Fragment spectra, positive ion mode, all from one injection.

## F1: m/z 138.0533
79.041 -> 100.0 | 92.049 -> 82.8 C6H6N+ | 55.935 -> 82.3 | 51.023 -> 82.2 C4H3+ | 65.039 -> 79.1 C5H5+ | 53.038 -> 70.4 C4H5+ | 81.936 -> 65.4 | 78.034 -> 51.9 C5H4N+ | 67.042 -> 45.4 | 80.048 -> 34.5 C5H6N+ | 94.066 -> 30.6 C6H8N+ | 52.031 -> 26.8 | 67.049 -> 26.2 | 94.028 -> 21.4 C5H4NO+ | 66.031 -> 19.9 | 60.987 -> 19.9 | 72.940 -> 19.3 | 93.059 -> 17.4 | 66.040 -> 15.6 | 95.067 -> 14.5 | 82.936 -> 9.2 | 111.913 -> 8.0 | 68.047 -> 6.4 | 58.954 -> 4.4 | 58.935 -> 3.5
Composition C7H8NO2+; not identified further. tR 8 s.

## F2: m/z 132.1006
58.065 -> 100.0 C3H8N+ | 132.102 -> 81.5 C6H14NO2+ precursor | 59.072 -> 71.1 | 60.079 -> 48.5 C3H10N+ | 73.026 -> 39.8 | 107.048 -> 19.4 | 77.038 -> 8.2 | 108.051 -> 6.3 | 93.057 -> 5.8 | 57.936 -> 4.4 | 116.069 -> 3.6 | 79.053 -> 3.0 | 88.916 -> 2.6 | 74.058 -> 2.4
Ion C6H14NO2+, likely [M+H]+ of C6H13NO2; structure open. tR 9 s.
Possible structures for C6H13NO2 [M+H]+ (probability): Beta-alanine betaine, C[N+](C)(C)CCC(=O)[O-] 56%; not listed 44%

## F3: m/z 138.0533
92.049 -> 100.0 C6H6N+ | 94.065 -> 78.3 C6H8N+ | 138.055 -> 77.2 C7H8NO2+ precursor | 81.937 -> 37.6 | 55.934 -> 15.0 | 78.035 -> 14.2 | 51.022 -> 11.3 C4H3+ | 110.060 -> 10.4 C6H8NO+ | 77.037 -> 9.6 C6H5+ | 53.037 -> 8.8 | 96.078 -> 8.2 | 80.043 -> 7.9 | 93.054 -> 6.5 | 95.069 -> 6.4 | 82.938 -> 5.8 | 52.948 -> 5.7 | 52.999 -> 4.5 | 68.047 -> 4.3 | 54.041 -> 4.2 | 92.963 -> 3.3 | 120.048 -> 3.0 | 120.954 -> 2.4 | 136.043 -> 2.4
Composition C7H8NO2+; not identified further. tR 12 s.

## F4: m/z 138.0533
78.035 -> 100.0 C5H4N+ | 79.042 -> 90.5 | 52.031 -> 77.6 | 55.934 -> 75.7 | 92.047 -> 51.7 | 81.936 -> 50.4 | 53.039 -> 48.4 C4H5+ | 65.039 -> 44.8 C5H5+ | 51.022 -> 38.0 C4H3+ | 66.046 -> 34.9 | 67.056 -> 27.4 | 64.019 -> 18.5 C4H2N+ | 95.068 -> 17.4 | 66.033 -> 13.5 C4H4N+ | 54.986 -> 11.6 | 93.055 -> 8.6 | 82.935 -> 8.2 | 94.062 -> 7.6 | 78.072 -> 2.4
Composition C7H8NO2+; not identified further. tR 12 s.

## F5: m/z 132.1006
58.065 -> 100.0 C3H8N+ | 132.102 -> 75.4 C6H14NO2+ precursor | 59.073 -> 39.6 | 73.029 -> 18.5 C3H5O2+ | 60.080 -> 17.1 C3H10N+ | 77.038 -> 13.5 | 79.053 -> 10.4 C6H7+ | 107.047 -> 8.8 | 98.959 -> 3.7
Ion C6H14NO2+, likely [M+H]+ of C6H13NO2; structure open. tR 15 s.
Possible structures for C6H13NO2 [M+H]+ (probability): Beta-alanine betaine, C[N+](C)(C)CCC(=O)[O-] 56%; not listed 44%

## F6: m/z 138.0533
138.056 -> 100.0 C7H8NO2+ precursor | 94.066 -> 97.6 C6H8N+ | 81.937 -> 66.6 | 92.048 -> 56.6 C6H6N+ | 93.054 -> 19.2 | 78.032 -> 12.8 C5H4N+ | 95.069 -> 12.7 | 72.935 -> 8.8 | 55.934 -> 8.5 | 109.946 -> 8.3 | 53.038 -> 7.7 C4H5+ | 97.080 -> 6.3 | 120.048 -> 5.8 | 83.934 -> 5.5 | 65.037 -> 3.9 C5H5+ | 79.041 -> 3.9 | 96.064 -> 3.8 | 136.038 -> 3.6 | 111.891 -> 3.6 | 96.074 -> 3.0
Composition C7H8NO2+; not identified further. Likely class: Pyridines and derivatives. tR 16 s.

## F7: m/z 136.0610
92.024 -> 100.0 C4H2N3+ | 65.014 -> 90.4 C3HN2+ | 67.028 -> 53.8 C3H3N2+ | 55.029 -> 52.3 C2H3N2+ | 119.034 -> 43.5 C5H3N4+ | 66.018 -> 8.6 | 77.013 -> 8.4 C4HN2+ | 82.040 -> 7.6 C3H4N3+ | 53.041 -> 5.9 | 68.031 -> 5.6 | 120.036 -> 5.5 | 94.039 -> 4.9 C4H4N3+ | 121.047 -> 3.3 | 91.014 -> 2.3 | 109.051 -> 2.2 C4H5N4+ | 51.023 -> 2.0
[M+H]+ of Adenine (C5H5N5); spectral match. Nc1ncnc2[nH]cnc12. tR 22 s.

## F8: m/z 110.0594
67.042 -> 100.0 | 94.028 -> 87.5 C5H4NO+ | 80.050 -> 46.3 C5H6N+ | 53.038 -> 28.6 C4H5+ | 66.033 -> 24.9 C4H4N+ | 110.057 -> 17.1 | 92.049 -> 16.8 C6H6N+ | 66.043 -> 16.3 | 65.037 -> 16.2 | 76.017 -> 16.2 | 53.998 -> 13.8 C2NO+ | 53.000 -> 13.4 | 55.055 -> 12.8 C4H7+ | 95.032 -> 12.6 | 53.021 -> 8.9 | 52.030 -> 7.9 | 54.035 -> 6.9 | 82.059 -> 6.6 | 55.034 -> 6.4 | 52.016 -> 6.0 C3H2N+ | 64.019 -> 5.8 C4H2N+ | 51.018 -> 4.6 | 56.031 -> 3.9 | 68.996 -> 3.3 | 54.050 -> 3.2 | 81.051 -> 2.2
Ion C6H8NO+, likely [M+H]+ of C6H7NO; structure open. Likely class: Pyridines and derivatives. tR 22 s.
Possible structures for C6H7NO [M+H]+ (probability): 6-Methyl-3-hydroxypyridine, Cc1ccc(O)cn1 35%; not listed 65%

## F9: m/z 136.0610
65.014 -> 100.0 C3HN2+ | 92.025 -> 56.4 C4H2N3+ | 55.030 -> 30.1 C2H3N2+ | 67.030 -> 26.2 C3H3N2+ | 77.013 -> 16.7 C4HN2+ | 119.036 -> 13.3 C5H3N4+ | 94.067 -> 4.4 | 65.041 -> 4.2 | 109.046 -> 4.0 | 92.054 -> 3.3 | 63.023 -> 3.1 | 81.938 -> 2.5 | 93.062 -> 2.1
Level 2: Adenine | C5H5N5 | [M+H]+ | c12ncnc(N)c1nc[nH]2. tR 23 s.

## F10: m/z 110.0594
110.060 -> 100.0 C6H8NO+ precursor | 67.042 -> 24.9 | 92.050 -> 16.8 C6H6N+ | 54.036 -> 16.0 | 82.066 -> 13.1 C5H8N+ | 65.039 -> 10.3 C5H5+ | 68.050 -> 9.3 C4H6N+ | 57.935 -> 8.9 | 55.054 -> 8.5 C4H7+ | 55.934 -> 7.5 | 80.049 -> 6.6 C5H6N+ | 56.055 -> 6.2 | 81.055 -> 5.7 | 94.029 -> 4.8 C5H4NO+ | 53.042 -> 4.7 | 55.017 -> 4.4 C3H3O+ | 55.028 -> 4.3 | 82.993 -> 3.4 | 66.029 -> 2.9 | 95.064 -> 2.6 | 96.008 -> 2.4 | 95.034 -> 2.1 | 66.987 -> 2.0 | 84.925 -> 1.8 | 56.967 -> 1.5 | 56.942 -> 1.0
Ion C6H8NO+, likely [M+H]+ of C6H7NO; structure open. Likely class: Pyridines and derivatives. tR 24 s.

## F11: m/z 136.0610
65.013 -> 100.0 C3HN2+ | 92.025 -> 49.2 C4H2N3+ | 119.036 -> 27.0 C5H3N4+ | 55.027 -> 24.6 | 67.029 -> 19.8 C3H3N2+ | 93.053 -> 10.3 | 56.047 -> 10.1 | 80.046 -> 9.9 | 68.032 -> 9.3 | 77.035 -> 9.0 | 110.048 -> 7.6 | 96.934 -> 7.6 | 55.936 -> 7.1 | 82.039 -> 6.2 C3H4N3+ | 65.037 -> 5.2 | 66.009 -> 5.2 | 58.064 -> 3.9 | 120.033 -> 3.8 | 109.052 -> 3.8 | 77.010 -> 3.0 | 94.028 -> 2.4
Composition C5H6N5+; not identified further. Likely class: Imidazopyrimidines. tR 25 s.

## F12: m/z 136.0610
136.062 -> 100.0 C5H6N5+ precursor | 119.036 -> 99.3 C5H3N4+ | 94.040 -> 12.5 C4H4N3+ | 120.037 -> 9.1 | 109.050 -> 7.5 C4H5N4+ | 92.025 -> 5.9 C4H2N3+ | 94.067 -> 5.0 | 65.013 -> 5.0 C3HN2+ | 53.011 -> 4.6 | 53.039 -> 4.4 | 65.037 -> 3.5 | 91.052 -> 3.4 | 67.027 -> 3.4 | 52.998 -> 2.7
Adenine, C5H5N5, [M+H]+, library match (level 2). SMILES c1nc2c(N)ncnc2[nH]1. tR 26 s.

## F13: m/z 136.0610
65.014 -> 100.0 C3HN2+ | 92.024 -> 80.4 C4H2N3+ | 119.034 -> 60.1 C5H3N4+ | 55.028 -> 30.2 C2H3N2+ | 67.030 -> 20.4 C3H3N2+ | 77.012 -> 20.3 C4HN2+ | 66.015 -> 15.4 | 92.050 -> 13.0 | 66.023 -> 10.6 | 93.026 -> 9.5 | 94.039 -> 8.4 C4H4N3+ | 78.033 -> 8.1 | 120.041 -> 7.8 | 65.038 -> 6.6 | 109.050 -> 5.8 C4H5N4+ | 66.987 -> 5.8 | 77.040 -> 5.6 | 53.011 -> 5.4 | 81.938 -> 5.2 | 80.048 -> 4.3 | 136.064 -> 3.9 | 52.032 -> 3.5 | 79.037 -> 3.0 | 56.970 -> 2.8 | 53.003 -> 2.7 | 51.021 -> 2.4
[M+H]+ of C5H5N5. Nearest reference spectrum Adenine, Nc1ncnc2[nH]cnc12; the fit is partial, so an isomer is as likely. (Imidazopyrimidines). tR 26 s.

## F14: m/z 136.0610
92.023 -> 100.0 C4H2N3+ | 65.015 -> 99.6 C3HN2+ | 67.031 -> 61.3 | 119.036 -> 53.7 C5H3N4+ | 55.027 -> 53.3 C2H3N2+ | 77.037 -> 48.0 | 92.049 -> 42.8 | 79.041 -> 38.8 | 58.062 -> 33.6 | 53.004 -> 32.5 | 68.013 -> 29.2 | 55.053 -> 22.8 | 77.012 -> 21.7 C4HN2+ | 54.033 -> 21.3 C3H4N+ | 119.009 -> 19.4 | 66.048 -> 16.7 | 52.028 -> 12.5 | 91.060 -> 10.9 | 118.876 -> 10.4 | 81.057 -> 9.6 | 74.921 -> 8.8 | 93.028 -> 8.5 | 109.049 -> 8.4 C4H5N4+ | 65.036 -> 8.2 | 94.065 -> 5.8 | 94.045 -> 4.2
Composition C5H6N5+; not identified further. tR 28 s.

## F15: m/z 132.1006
132.100 -> 100.0 C6H14NO2+ precursor | 58.065 -> 94.9 C3H8N+ | 59.072 -> 86.6 | 60.080 -> 25.6 C3H10N+ | 53.039 -> 17.5 C4H5+ | 107.058 -> 16.4 | 73.027 -> 15.1 C3H5O2+ | 119.036 -> 13.5 | 77.040 -> 11.1 | 80.049 -> 11.1 C5H6N+ | 106.051 -> 10.4 | 91.055 -> 9.6 | 78.947 -> 9.0 | 60.985 -> 8.7 | 117.056 -> 8.6 | 79.054 -> 7.3 C6H7+ | 106.063 -> 7.0 | 65.035 -> 6.9 | 104.057 -> 6.2 | 92.050 -> 4.9 | 61.083 -> 4.7 | 74.030 -> 4.5 | 81.054 -> 3.7 | 76.065 -> 2.9 | 55.055 -> 2.8 | 105.034 -> 2.6 | 115.053 -> 2.6 | 90.902 -> 2.6
Composition C6H14NO2+; not identified further. tR 36 s.
Possible structures (probability): (2-hydroxy-3-oxopropyl)-trimethylazanium, C[N+](C)(C)CC(O)C=O as [M]+ 18%; Beta-alanine betaine, C[N+](C)(C)CCC(=O)[O-] as [M+H]+ 8%; not listed 74%

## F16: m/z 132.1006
132.102 -> 100.0 C6H14NO2+ precursor | 58.065 -> 84.6 C3H8N+ | 59.072 -> 72.8 | 73.027 -> 22.4 C3H5O2+ | 60.083 -> 20.3 | 119.034 -> 12.0 | 79.053 -> 8.6 C6H7+ | 77.038 -> 8.4 | 92.020 -> 7.6 | 71.049 -> 7.1 C4H7O+ | 105.033 -> 6.5 | 78.047 -> 6.0 | 75.067 -> 5.6 | 80.047 -> 4.5 | 104.059 -> 3.8 | 107.045 -> 3.6 | 79.040 -> 3.6 | 55.019 -> 3.4 C3H3O+ | 105.053 -> 3.4 | 106.051 -> 3.1 | 120.069 -> 3.0 | 118.052 -> 2.3 | 101.923 -> 1.8 | 91.050 -> 1.8
Composition C6H14NO2+; not identified further. tR 38 s.
Possible structures (probability): (2-hydroxy-3-oxopropyl)-trimethylazanium, C[N+](C)(C)CC(O)C=O as [M]+ 18%; Beta-alanine betaine, C[N+](C)(C)CCC(=O)[O-] as [M+H]+ 8%; not listed 74%

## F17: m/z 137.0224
53.039 -> 100.0 C4H5+ | 55.019 -> 90.8 C3H3O+ | 56.981 -> 62.3 | 51.023 -> 39.3 C4H3+ | 80.048 -> 22.4 | 92.048 -> 19.0 | 81.033 -> 17.8 C5H5O+ | 54.037 -> 17.8 | 77.037 -> 11.9 | 65.038 -> 10.9 C5H5+ | 109.028 -> 10.8 C6H5O2+ | 97.009 -> 10.4 | 56.020 -> 10.2 | 66.046 -> 9.0 | 110.058 -> 8.8 | 52.029 -> 8.7 | 57.988 -> 8.0 | 93.058 -> 7.9 | 57.973 -> 7.7 | 53.001 -> 7.2 C3HO+ | 123.019 -> 6.7 | 70.993 -> 6.0 | 94.065 -> 5.8 | 63.941 -> 5.7 | 62.014 -> 5.7 | 63.023 -> 4.3 C5H3+ | 100.933 -> 4.2 | 58.993 -> 4.1
Composition C7H5O3+; not identified further. tR 42 s.
Possible structures for C7H4O3 [M+H]+ (probability): [2-(oxomethylidene)-4H-pyran-3-ylidene]methanone, O=C=C1CC=COC1=C=O 9%; 1,3-benzodioxol-2-one, O=c1oc2ccccc2o1 4%; furo[3,2-b]pyran-2-one, O=c1cc2occcc-2o1 4%; not listed 83%

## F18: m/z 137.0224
55.018 -> 100.0 C3H3O+ | 56.980 -> 46.0 | 53.039 -> 37.4 C4H5+ | 51.022 -> 17.6 C4H3+ | 81.037 -> 14.0 | 58.974 -> 13.2 | 63.023 -> 12.1 C5H3+ | 79.040 -> 10.5 | 80.048 -> 9.6 | 79.013 -> 9.3 | 67.057 -> 9.3 | 55.932 -> 8.9 | 66.031 -> 8.8 | 52.031 -> 7.8 | 67.045 -> 7.2 | 92.050 -> 6.7 | 64.015 -> 6.7 | 84.974 -> 6.5 | 66.046 -> 6.4 | 67.028 -> 6.4 | 56.019 -> 6.2 | 94.064 -> 6.1 | 78.035 -> 5.9 | 70.996 -> 4.7 | 69.035 -> 4.1 | 65.038 -> 3.7 | 94.028 -> 3.6 | 65.017 -> 2.8
Composition C7H5O3+; not identified further. tR 44 s.

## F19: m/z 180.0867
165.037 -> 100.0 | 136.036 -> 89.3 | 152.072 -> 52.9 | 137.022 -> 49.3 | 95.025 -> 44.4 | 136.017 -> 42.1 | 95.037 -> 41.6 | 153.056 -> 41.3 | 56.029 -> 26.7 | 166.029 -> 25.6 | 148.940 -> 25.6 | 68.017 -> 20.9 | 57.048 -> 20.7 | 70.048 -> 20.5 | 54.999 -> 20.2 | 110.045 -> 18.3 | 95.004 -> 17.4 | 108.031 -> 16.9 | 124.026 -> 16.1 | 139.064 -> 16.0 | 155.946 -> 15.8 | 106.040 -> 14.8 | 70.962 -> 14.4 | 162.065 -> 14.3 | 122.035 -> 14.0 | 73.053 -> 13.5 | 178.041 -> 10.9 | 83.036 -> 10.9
Unassigned. tR 45 s.

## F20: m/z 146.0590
146.061 -> 100.0 C9H8NO+ precursor | 91.055 -> 16.5 C7H7+ | 128.050 -> 13.1 C9H6N+ | 118.068 -> 8.9 | 77.039 -> 7.4 C6H5+ | 104.049 -> 5.1 C7H6N+ | 105.033 -> 3.2 C7H5O+ | 58.064 -> 3.2 | 78.040 -> 3.2 | 65.038 -> 2.3 C5H5+ | 117.060 -> 2.3 | 129.050 -> 2.1 | 60.083 -> 2.1 | 120.046 -> 1.9 | 53.039 -> 1.6 C4H5+ | 101.038 -> 1.6 C8H5+ | 107.047 -> 1.5 C7H7O+ | 105.046 -> 1.5 | 119.067 -> 1.3 | 121.063 -> 1.3 | 68.995 -> 1.2 | 87.045 -> 1.2 | 133.051 -> 0.8 | 66.042 -> 0.8 | 94.068 -> 0.7 | 122.065 -> 0.7 | 72.047 -> 0.6 | 59.048 -> 0.5
Composition C9H8NO+; not identified further. Likely class: Quinolines and derivatives. tR 53 s.

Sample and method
Organism or sample type: Antarctic bacteria
Acquired on: Agilent QTOF
Study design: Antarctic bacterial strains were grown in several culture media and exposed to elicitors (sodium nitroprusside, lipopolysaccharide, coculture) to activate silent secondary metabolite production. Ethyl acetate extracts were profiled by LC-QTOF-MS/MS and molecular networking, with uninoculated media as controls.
Medium: R2YE
Treatment: sodium nitroprusside (SNP)
Data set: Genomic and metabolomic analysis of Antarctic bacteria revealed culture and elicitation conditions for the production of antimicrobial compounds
